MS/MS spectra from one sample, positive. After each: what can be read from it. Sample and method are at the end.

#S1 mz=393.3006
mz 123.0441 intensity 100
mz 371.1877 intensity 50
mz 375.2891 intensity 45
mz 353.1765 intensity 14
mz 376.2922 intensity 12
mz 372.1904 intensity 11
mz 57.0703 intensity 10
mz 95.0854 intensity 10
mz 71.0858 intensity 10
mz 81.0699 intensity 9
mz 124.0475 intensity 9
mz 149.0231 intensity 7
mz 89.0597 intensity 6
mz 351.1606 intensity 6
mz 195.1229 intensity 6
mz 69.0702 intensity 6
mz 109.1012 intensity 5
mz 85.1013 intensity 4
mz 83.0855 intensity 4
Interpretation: C24H41O4+; most likely C24H40O4 as [M+H]+. No structure assigned. Confidence 0.91. RT = 5.5 min.
Assigned peaks: m/z 57.0703 C4H9+; m/z 69.0702 C5H9+; m/z 71.0858 C5H11+; m/z 81.0699 C6H9+; m/z 83.0855 C6H11+; m/z 85.1013 C6H13+; m/z 95.0854 C7H11+; m/z 109.1012 C8H13+; m/z 123.0441 C7H7O2+; m/z 149.0231 C8H5O3+; m/z 375.2891 C24H39O3+

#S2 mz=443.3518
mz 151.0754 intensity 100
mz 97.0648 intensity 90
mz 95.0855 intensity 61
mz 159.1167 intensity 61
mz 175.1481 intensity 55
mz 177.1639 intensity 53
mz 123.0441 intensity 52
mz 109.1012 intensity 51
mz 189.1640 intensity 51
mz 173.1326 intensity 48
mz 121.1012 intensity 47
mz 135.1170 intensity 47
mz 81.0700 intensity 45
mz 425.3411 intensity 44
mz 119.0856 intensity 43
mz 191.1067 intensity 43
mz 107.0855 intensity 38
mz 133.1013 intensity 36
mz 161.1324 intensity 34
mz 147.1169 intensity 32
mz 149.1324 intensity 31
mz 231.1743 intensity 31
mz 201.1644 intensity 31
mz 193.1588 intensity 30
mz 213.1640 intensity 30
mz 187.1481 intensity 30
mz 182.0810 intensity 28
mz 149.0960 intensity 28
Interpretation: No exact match. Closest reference: 22-Hydoxy-2-hopen-1-one, CC(C)(O)C1CCC2(C)C1CCC1(C)C2CCC2C3(C)C(=O)C=CC(C)(C)C3CCC21C ([M+H]+ 441.3727), shifted by +1.9793 (+O -CH2). 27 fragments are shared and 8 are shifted. Likely C29H46O3, observed as [M+H]+. The link is tentative. RT = 5.5 min.
Assigned peaks: m/z 81.0700 C6H9+; m/z 95.0855 C7H11+; m/z 97.0648 C6H9O+; m/z 107.0855 C8H11+; m/z 109.1012 C8H13+; m/z 119.0856 C9H11+; m/z 121.1012 C9H13+; m/z 133.1013 C10H13+; m/z 135.1170 C10H15+; m/z 147.1169 C11H15+; m/z 149.0960 C10H13O+; m/z 149.1324 C11H17+; m/z 151.0754 C9H11O2+; m/z 159.1167 C12H15+; m/z 161.1324 C12H17+; m/z 173.1326 C13H17+; m/z 175.1481 C13H19+; m/z 177.1639 C13H21+; m/z 187.1481 C14H19+; m/z 189.1640 C14H21+; m/z 193.1588 C13H21O+; m/z 201.1644 C15H21+; m/z 213.1640 C16H21+; m/z 425.3411 C29H45O2+

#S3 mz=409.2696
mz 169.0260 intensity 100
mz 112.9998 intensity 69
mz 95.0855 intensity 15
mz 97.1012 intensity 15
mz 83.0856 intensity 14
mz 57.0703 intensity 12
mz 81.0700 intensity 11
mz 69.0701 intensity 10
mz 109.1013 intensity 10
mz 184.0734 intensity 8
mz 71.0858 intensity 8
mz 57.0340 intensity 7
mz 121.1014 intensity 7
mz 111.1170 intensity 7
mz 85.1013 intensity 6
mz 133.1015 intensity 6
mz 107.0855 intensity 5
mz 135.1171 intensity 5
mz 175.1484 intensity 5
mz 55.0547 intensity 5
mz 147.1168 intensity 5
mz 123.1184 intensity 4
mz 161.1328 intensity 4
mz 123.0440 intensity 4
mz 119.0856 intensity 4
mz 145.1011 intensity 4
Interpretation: Ion formula C25H38NaO3+; adduct and structure open. Another ion of the same compound would help confirm this. Confidence 0.91. RT = 5.5 min.
Assigned peaks: m/z 55.0547 C4H7+; m/z 57.0340 C3H5O+; m/z 57.0703 C4H9+; m/z 69.0701 C5H9+; m/z 71.0858 C5H11+; m/z 81.0700 C6H9+; m/z 83.0856 C6H11+; m/z 85.1013 C6H13+; m/z 95.0855 C7H11+; m/z 97.1012 C7H13+; m/z 107.0855 C8H11+; m/z 109.1013 C8H13+; m/z 111.1170 C8H15+; m/z 119.0856 C9H11+; m/z 121.1014 C9H13+; m/z 123.0440 C7H7O2+; m/z 133.1015 C10H13+; m/z 135.1171 C10H15+; m/z 145.1011 C11H13+; m/z 147.1168 C11H15+; m/z 161.1328 C12H17+; m/z 169.0260 C9H6NaO2+; m/z 175.1484 C13H19+

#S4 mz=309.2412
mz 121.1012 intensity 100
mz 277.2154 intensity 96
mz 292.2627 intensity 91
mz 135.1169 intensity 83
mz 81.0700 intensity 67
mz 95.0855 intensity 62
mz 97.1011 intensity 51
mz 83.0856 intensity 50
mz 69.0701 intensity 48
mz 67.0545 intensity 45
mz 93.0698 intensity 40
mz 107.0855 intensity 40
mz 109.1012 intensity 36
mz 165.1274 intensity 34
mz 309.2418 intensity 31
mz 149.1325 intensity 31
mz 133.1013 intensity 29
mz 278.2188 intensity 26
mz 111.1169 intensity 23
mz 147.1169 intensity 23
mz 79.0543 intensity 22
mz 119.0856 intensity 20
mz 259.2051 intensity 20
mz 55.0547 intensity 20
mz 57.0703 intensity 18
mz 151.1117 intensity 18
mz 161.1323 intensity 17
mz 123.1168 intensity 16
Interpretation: Ion formula C19H33O3+; adduct and structure open. Likely class: Fatty Acyls. Confidence 1.00. RT = 5.5 min.
Assigned peaks: m/z 55.0547 C4H7+; m/z 57.0703 C4H9+; m/z 67.0545 C5H7+; m/z 69.0701 C5H9+; m/z 79.0543 C6H7+; m/z 81.0700 C6H9+; m/z 83.0856 C6H11+; m/z 93.0698 C7H9+; m/z 95.0855 C7H11+; m/z 97.1011 C7H13+; m/z 107.0855 C8H11+; m/z 109.1012 C8H13+; m/z 111.1169 C8H15+; m/z 119.0856 C9H11+; m/z 121.1012 C9H13+; m/z 123.1168 C9H15+; m/z 133.1013 C10H13+; m/z 135.1169 C10H15+; m/z 147.1169 C11H15+; m/z 149.1325 C11H17+; m/z 151.1117 C10H15O+; m/z 161.1323 C12H17+; m/z 165.1274 C11H17O+; m/z 259.2051 C18H27O+; m/z 277.2154 C18H29O2+; m/z 309.2418 C19H33O3+ (precursor)

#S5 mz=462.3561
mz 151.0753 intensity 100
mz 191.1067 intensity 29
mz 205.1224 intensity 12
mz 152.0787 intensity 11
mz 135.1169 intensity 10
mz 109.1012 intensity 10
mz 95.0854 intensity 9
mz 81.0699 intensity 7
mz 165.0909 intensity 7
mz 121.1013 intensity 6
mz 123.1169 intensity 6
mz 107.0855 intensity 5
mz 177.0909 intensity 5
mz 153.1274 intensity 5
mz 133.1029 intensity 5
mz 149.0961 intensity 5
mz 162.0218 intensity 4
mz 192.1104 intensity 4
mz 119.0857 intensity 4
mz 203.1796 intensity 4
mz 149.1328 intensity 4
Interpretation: C28H48NO4+; most likely C28H44O4 as [M+NH4]+. No structure assigned. Likely class: Prenol lipids. Confidence 0.98. RT = 5.5 min.
Assigned peaks: m/z 81.0699 C6H9+; m/z 95.0854 C7H11+; m/z 107.0855 C8H11+; m/z 109.1012 C8H13+; m/z 119.0857 C9H11+; m/z 121.1013 C9H13+; m/z 123.1169 C9H15+; m/z 135.1169 C10H15+; m/z 149.0961 C10H13O+; m/z 149.1328 C11H17+; m/z 151.0753 C9H11O2+; m/z 153.1274 C10H17O+; m/z 165.0909 C10H13O2+; m/z 177.0909 C11H13O2+; m/z 191.1067 C12H15O2+; m/z 203.1796 C15H23+; m/z 205.1224 C13H17O2+

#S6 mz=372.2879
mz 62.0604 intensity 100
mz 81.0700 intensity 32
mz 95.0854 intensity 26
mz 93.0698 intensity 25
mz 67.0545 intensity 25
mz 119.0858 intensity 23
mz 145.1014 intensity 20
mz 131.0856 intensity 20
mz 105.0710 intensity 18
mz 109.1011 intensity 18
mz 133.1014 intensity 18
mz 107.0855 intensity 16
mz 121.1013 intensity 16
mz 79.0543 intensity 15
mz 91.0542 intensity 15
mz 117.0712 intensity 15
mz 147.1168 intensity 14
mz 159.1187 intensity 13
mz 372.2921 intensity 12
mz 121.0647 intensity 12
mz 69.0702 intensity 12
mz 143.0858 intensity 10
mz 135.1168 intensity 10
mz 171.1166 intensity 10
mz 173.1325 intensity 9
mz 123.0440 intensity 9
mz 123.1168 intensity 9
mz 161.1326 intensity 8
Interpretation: [M+H]+ of NAE 22:6, C24H37NO2 (rule-based lipid annotation). RT = 5.5 min.
Assigned peaks: m/z 62.0604 C2H8NO+; m/z 67.0545 C5H7+; m/z 69.0702 C5H9+; m/z 79.0543 C6H7+; m/z 81.0700 C6H9+; m/z 91.0542 C7H7+; m/z 93.0698 C7H9+; m/z 95.0854 C7H11+; m/z 105.0710 C8H9+; m/z 107.0855 C8H11+; m/z 109.1011 C8H13+; m/z 117.0712 C9H9+; m/z 119.0858 C9H11+; m/z 121.0647 C8H9O+; m/z 121.1013 C9H13+; m/z 123.0440 C7H7O2+; m/z 123.1168 C9H15+; m/z 131.0856 C10H11+; m/z 133.1014 C10H13+; m/z 135.1168 C10H15+; m/z 143.0858 C11H11+; m/z 145.1014 C11H13+; m/z 147.1168 C11H15+; m/z 161.1326 C12H17+; m/z 171.1166 C13H15+; m/z 173.1325 C13H17+; m/z 372.2921 C24H38NO2+ (precursor)

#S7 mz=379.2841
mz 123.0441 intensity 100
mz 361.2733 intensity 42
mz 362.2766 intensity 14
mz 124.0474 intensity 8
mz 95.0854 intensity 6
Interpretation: Ion formula C23H39O4+; adduct and structure open. Confidence 0.93. RT = 5.4 min.
Assigned peaks: m/z 95.0854 C7H11+; m/z 123.0441 C7H7O2+; m/z 361.2733 C23H37O3+

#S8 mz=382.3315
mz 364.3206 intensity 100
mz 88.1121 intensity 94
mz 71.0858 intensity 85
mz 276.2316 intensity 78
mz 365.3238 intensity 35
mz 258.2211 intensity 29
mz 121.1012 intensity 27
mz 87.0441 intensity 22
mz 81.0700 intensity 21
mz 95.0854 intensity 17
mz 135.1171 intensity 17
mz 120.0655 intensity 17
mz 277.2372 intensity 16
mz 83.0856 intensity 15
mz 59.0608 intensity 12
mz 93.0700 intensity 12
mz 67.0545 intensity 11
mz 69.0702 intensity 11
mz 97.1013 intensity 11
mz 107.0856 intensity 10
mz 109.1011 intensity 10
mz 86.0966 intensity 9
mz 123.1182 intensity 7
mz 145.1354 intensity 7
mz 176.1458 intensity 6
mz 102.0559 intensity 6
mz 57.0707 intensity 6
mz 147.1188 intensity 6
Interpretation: C23H44NO3+; most likely C23H43NO3 as [M+H]+. No structure assigned. Confidence 0.85. RT = 5.5 min.
Assigned peaks: m/z 57.0707 C4H9+; m/z 67.0545 C5H7+; m/z 69.0702 C5H9+; m/z 71.0858 C5H11+; m/z 81.0700 C6H9+; m/z 83.0856 C6H11+; m/z 86.0966 C5H12N+; m/z 87.0441 C4H7O2+; m/z 88.1121 C5H14N+; m/z 93.0700 C7H9+; m/z 95.0854 C7H11+; m/z 97.1013 C7H13+; m/z 102.0559 C4H8NO2+; m/z 107.0856 C8H11+; m/z 109.1011 C8H13+; m/z 120.0655 C4H10NO3+; m/z 121.1012 C9H13+; m/z 123.1182 C9H15+; m/z 135.1171 C10H15+; m/z 364.3206 C23H42NO2+

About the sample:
Species: Mus musculus
Instrument: Q-Exactive
Preparation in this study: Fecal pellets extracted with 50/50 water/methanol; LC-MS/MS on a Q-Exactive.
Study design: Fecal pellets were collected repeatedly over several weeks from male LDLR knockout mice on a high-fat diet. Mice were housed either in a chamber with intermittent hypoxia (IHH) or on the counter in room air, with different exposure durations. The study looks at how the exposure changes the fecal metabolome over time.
Medium: high-fat diet
Time: collection 1
Extract: 50/50 water/methanol
Genotype: LDLR knockout
Dose: 4 weeks
Latitude and longitude as deposited: 32.84 N, 117.26 W
Cage: 12
Setting: On counter
Treatment: room air control
Material: feces
Study: Mouse Fecal Metabolites
Accession: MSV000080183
